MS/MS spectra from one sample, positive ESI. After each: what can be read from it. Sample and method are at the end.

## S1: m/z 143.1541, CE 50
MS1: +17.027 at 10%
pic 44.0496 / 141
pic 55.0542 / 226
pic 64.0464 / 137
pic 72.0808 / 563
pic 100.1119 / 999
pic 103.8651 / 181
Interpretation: The ion is C8H19N2+. (p = 1.00). Eluted at 10.0 min.
Assigned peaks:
44.0496: C2H6N+
55.0542: C4H7+
72.0808: C4H10N+
100.1119: C6H14N+

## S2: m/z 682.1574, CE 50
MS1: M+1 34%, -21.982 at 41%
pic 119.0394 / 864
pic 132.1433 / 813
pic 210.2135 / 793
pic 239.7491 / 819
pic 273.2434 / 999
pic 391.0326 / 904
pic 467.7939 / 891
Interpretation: Unknown. Eluted at 10.0 min.

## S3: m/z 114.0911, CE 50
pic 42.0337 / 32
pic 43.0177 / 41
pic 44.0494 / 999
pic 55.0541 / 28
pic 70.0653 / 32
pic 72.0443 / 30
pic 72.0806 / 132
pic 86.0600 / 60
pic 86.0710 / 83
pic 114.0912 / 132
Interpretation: The ion is C6H12NO+. (p = 0.97). Eluted at 10.0 min.
Assigned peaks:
43.0177: C2H3O+
44.0494: C2H6N+
72.0806: C4H10N+
86.0600: C4H8NO+
114.0912: precursor

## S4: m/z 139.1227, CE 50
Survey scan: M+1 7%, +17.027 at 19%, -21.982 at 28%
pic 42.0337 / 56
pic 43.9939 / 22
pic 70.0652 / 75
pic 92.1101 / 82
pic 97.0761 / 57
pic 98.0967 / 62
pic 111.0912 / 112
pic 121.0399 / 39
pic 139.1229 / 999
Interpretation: The ion is C8H15N2+. (p = 1.00). Eluted at 10.0 min.
Assigned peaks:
42.0337: C2H4N+
70.0652: C4H8N+
97.0761: C5H9N2+
98.0967: C6H12N+
111.0912: C6H11N2+
139.1229: precursor

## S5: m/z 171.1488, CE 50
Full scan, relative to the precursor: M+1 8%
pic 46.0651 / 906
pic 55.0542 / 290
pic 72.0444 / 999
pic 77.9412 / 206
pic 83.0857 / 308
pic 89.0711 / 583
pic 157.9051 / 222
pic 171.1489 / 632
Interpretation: Best structure, with high confidence: 3-Cyclohexyl-1,1-dimethylurea, CN(C)C(=O)NC1CCCCC1 (C9H18N2O, [M+H]+). Likely class: Organic carbonic acids and derivatives. (p = 0.92). Eluted at 9.9 min.
Assigned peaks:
46.0651: C2H8N+
55.0542: C4H7+
72.0444: C3H6NO+
83.0857: C6H11+ (piece *C1CCCCC1)
89.0711: C3H9N2O+
171.1489: precursor
Structure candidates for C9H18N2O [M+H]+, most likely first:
0.92 3-Cyclohexyl-1,1-dimethylurea, CN(C)C(=O)NC1CCCCC1
0.08 not listed

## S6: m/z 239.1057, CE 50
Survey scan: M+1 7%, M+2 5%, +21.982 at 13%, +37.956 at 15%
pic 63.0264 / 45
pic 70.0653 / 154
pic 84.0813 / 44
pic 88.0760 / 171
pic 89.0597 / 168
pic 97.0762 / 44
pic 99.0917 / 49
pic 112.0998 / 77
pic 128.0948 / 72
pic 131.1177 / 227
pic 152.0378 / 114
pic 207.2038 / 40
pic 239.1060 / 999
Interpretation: Formula C8H18N2O4S, ion [M+H]+. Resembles 4-(2-Hydroxyethyl)-1-piperazineethanesulfonic acid (O=S(=O)([O-])CCN1CC[NH+](CCO)CC1) but not peak for peak; possibly an isomer. Compound class: Organoheterocyclic compounds > Diazinanes. Eluted at 10.0 min.
Assigned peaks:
70.0653: C4H8N+
84.0813: C5H10N+
88.0760: C4H10NO+
97.0762: C5H9N2+
99.0917: C5H11N2+
131.1177: C6H15N2O+
152.0378: C4H10NO3S+
239.1060: precursor

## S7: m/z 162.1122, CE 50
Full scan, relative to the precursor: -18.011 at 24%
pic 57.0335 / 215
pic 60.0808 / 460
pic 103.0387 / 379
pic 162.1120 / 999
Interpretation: The ion is C7H16NO3+. (p = 1.00). Eluted at 10.0 min.
Assigned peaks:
57.0335: C3H5O+
60.0808: C3H10N+
103.0387: C4H7O3+
162.1120: precursor

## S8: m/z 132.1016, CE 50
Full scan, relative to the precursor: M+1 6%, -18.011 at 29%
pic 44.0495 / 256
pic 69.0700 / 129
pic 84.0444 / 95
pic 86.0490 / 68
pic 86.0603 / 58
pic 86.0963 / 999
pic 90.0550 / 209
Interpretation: The ion is C6H14NO2+. Likely class: Carboxylic acids and derivatives. (p = 1.00). Eluted at 10.0 min.
Assigned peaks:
44.0495: C2H6N+
69.0700: C5H9+
84.0444: C4H6NO+
86.0603: C4H8NO+
86.0963: C5H12N+
90.0550: C3H8NO2+

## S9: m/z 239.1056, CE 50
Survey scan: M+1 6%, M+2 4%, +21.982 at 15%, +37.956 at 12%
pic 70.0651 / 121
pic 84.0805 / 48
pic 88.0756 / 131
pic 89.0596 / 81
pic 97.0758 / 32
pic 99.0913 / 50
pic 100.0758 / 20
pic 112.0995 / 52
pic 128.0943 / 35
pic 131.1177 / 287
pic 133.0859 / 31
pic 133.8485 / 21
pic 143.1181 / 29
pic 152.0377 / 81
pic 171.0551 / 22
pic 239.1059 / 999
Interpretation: Level 3: C8H18N2O4S | [M+H]+ | 4-(2-Hydroxyethyl)-1-piperazineethanesulfonic acid or isomer | C(CN1CC[NH+](CCO)CC1)S(=O)(=O)[O-]. Belongs to Organoheterocyclic compounds > Diazinanes. Eluted at 10.0 min.
Assigned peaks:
70.0651: C4H8N+
84.0805: C5H10N+
88.0756: C4H10NO+
97.0758: C5H9N2+
99.0913: C5H11N2+
100.0758: C5H10NO+
131.1177: C6H15N2O+
143.1181: C7H15N2O+
152.0377: C4H10NO3S+
239.1059: precursor

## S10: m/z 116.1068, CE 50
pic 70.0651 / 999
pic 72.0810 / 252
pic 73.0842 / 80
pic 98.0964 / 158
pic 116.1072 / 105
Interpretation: The ion is C6H14NO+. (p = 1.00). Eluted at 10.0 min.
Assigned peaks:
70.0651: C4H8N+
72.0810: C4H10N+
98.0964: C6H12N+
116.1072: precursor

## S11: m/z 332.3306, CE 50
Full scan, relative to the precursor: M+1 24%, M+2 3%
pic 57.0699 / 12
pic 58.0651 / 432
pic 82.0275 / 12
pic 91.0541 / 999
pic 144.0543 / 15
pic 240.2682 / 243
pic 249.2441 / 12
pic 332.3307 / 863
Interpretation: The ion is C23H42N+. Likely class: Benzene and substituted derivatives. (p = 1.00). Eluted at 10.0 min.
Assigned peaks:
58.0651: C3H8N+
91.0541: C7H7+
240.2682: C16H34N+
332.3307: precursor

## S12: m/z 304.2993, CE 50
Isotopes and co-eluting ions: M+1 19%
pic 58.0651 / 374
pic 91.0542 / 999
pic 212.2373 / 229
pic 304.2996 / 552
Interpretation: Benzododecinium, CCCCCCCCCCCC[N+](C)(C)Cc1ccccc1 or a close isomer (C21H38N, [M]+). (p = 0.97). Eluted at 10.0 min.
Assigned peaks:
58.0651: C3H8N+
91.0542: C7H7+
212.2373: C14H30N+
304.2996: precursor
Structure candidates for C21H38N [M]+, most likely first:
0.97 Benzododecinium, CCCCCCCCCCCC[N+](C)(C)Cc1ccccc1
0.03 not listed

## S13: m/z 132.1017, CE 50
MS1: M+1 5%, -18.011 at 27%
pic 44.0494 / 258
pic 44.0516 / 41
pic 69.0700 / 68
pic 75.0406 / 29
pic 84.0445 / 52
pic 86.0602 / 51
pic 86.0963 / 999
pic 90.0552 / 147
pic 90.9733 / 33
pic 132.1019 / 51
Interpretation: The ion is C6H14NO2+. (p = 1.00). Eluted at 10.0 min.
Assigned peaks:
44.0494: C2H6N+
69.0700: C5H9+
84.0445: C4H6NO+
86.0602: C4H8NO+
86.0963: C5H12N+
90.0552: C3H8NO2+
132.1019: precursor

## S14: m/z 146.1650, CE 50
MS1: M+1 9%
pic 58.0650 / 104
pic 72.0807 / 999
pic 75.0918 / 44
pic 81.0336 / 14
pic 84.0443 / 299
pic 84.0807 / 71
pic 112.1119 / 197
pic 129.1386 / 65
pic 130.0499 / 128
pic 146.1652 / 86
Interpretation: Neutral formula C7H19N3 ([M+H]+); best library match spermidine, SMILES NCCCCNCCCN. A positional isomer or stereoisomer could give the same spectrum. (Organic nitrogen compounds / Organonitrogen compounds). Eluted at 10.0 min.
Assigned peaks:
58.0650: C3H8N+
72.0807: C4H10N+ (piece *CCCCN)
75.0918: C3H11N2+
129.1386: C7H17N2+
146.1652: precursor

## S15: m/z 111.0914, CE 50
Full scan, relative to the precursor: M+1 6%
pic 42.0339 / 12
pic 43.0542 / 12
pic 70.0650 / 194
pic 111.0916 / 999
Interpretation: The ion is C6H11N2+. (p = 0.99). Eluted at 10.0 min.
Assigned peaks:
42.0339: C2H4N+
43.0542: C3H7+
70.0650: C4H8N+
111.0916: precursor

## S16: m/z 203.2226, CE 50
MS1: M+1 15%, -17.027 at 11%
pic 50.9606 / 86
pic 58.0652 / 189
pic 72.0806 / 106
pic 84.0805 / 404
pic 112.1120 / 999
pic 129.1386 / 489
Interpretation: Level 2: Spermine | C10H26N4 | [M+H]+ | NCCCNCCCCNCCCN Stereochemistry is not determined. Eluted at 10.0 min.
Assigned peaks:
58.0652: C3H8N+
72.0806: C4H10N+
84.0805: C5H10N+
129.1386: C7H17N2+ (piece *CCCCNCCCN)

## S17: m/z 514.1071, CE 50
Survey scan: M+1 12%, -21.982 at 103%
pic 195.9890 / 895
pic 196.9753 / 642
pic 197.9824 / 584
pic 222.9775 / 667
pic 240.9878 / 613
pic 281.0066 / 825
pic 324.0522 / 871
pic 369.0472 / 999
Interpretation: Unassigned. Eluted at 10.0 min.

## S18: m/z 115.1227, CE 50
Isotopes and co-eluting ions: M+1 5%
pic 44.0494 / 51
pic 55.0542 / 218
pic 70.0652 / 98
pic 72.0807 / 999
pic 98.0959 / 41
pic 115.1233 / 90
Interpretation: Likely formula C6H14N2 ([M+H]+, ion C6H15N2+). (p = 0.74). Eluted at 10.0 min.
Assigned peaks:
44.0494: C2H6N+
55.0542: C4H7+
70.0652: C4H8N+
72.0807: C4H10N+
98.0959: C6H12N+
115.1233: precursor
Structure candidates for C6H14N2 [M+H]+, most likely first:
0.05 2,4,5-trimethylimidazolidine, CC1NC(C)C(C)N1
0.04 2-methyl-1,3-diazepane, CC1NCCCCN1
0.04 N'-ethenylbutane-1,4-diamine, C=CNCCCCN
0.03 2-(aziridin-1-yl)-2-methylpropan-1-amine, CC(C)(CN)N1CC1
0.84 not listed

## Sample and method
Species: Homo sapiens (uninfected)
Mass spectrometer: Thermo Orbitrap Exploris 240
Run details: material: red blood cells; treatment: vehicle (DMSO); time: 12 h; health: uninfected; chromatography: HILIC; Atlantis Premier BEH Z-HILIC (100 x 2.1mm, 1.7um)
Project: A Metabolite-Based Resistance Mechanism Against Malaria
